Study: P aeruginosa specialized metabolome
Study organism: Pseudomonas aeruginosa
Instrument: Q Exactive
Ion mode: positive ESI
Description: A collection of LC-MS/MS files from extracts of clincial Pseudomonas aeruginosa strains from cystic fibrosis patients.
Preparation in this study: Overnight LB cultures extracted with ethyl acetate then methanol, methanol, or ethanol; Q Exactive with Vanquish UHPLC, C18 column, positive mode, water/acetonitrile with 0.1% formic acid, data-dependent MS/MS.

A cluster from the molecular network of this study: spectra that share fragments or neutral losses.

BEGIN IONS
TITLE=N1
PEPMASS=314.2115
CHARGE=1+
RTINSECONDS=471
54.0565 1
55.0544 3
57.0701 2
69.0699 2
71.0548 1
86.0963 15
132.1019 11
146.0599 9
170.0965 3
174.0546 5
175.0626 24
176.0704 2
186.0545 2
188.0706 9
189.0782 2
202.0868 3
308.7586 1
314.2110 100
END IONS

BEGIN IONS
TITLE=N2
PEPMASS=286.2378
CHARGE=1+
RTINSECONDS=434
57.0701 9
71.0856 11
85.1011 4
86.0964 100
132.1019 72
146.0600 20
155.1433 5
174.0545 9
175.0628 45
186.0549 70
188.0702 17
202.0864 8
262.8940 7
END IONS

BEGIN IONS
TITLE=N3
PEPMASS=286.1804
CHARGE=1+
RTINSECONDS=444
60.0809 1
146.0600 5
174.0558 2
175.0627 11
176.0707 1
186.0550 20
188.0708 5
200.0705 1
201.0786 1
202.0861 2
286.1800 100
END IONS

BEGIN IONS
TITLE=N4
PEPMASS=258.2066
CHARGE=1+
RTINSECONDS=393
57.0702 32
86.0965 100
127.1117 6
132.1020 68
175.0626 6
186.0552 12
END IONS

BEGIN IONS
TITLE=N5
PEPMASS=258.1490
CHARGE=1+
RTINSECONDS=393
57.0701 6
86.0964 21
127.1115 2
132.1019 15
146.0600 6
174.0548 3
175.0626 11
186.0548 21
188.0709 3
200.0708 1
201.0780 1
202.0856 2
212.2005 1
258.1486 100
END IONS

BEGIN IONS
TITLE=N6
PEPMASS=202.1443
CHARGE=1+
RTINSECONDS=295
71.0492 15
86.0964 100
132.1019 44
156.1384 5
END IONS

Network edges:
N4 vs N6: delta m/z 56.0623, +C4H8
N2 vs N4: delta m/z 28.0312, +C2H4
N2 vs N5: delta m/z 28.0888, +H12O
N1 vs N5: delta m/z 56.0625, +C4H8
N3 vs N5: delta m/z 28.0314, +C2H4

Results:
N4: [M+H]+ of Leu-C8:0 (C14H27NO3); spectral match. CCCCCCCC(=O)NC(CC(C)C)C(=O)O Isomers are not excluded.
N6: C10H20NO3+; most likely C10H19NO3 as [M+H]+. No structure assigned.
N2: C16H32NO3+; most likely C16H31NO3 as [M+H]+. No structure assigned.
N5: C16H20NO2+; most likely C16H19NO2 as [M+H]+. No structure assigned.
N1: C20H28NO2+; most likely C20H27NO2 as [M+H]+. No structure assigned. (p = 0.81)
N3: C18H24NO2+; most likely C18H23NO2 as [M+H]+. No structure assigned. Likely class: Quinolines and derivatives. (p = 0.96)
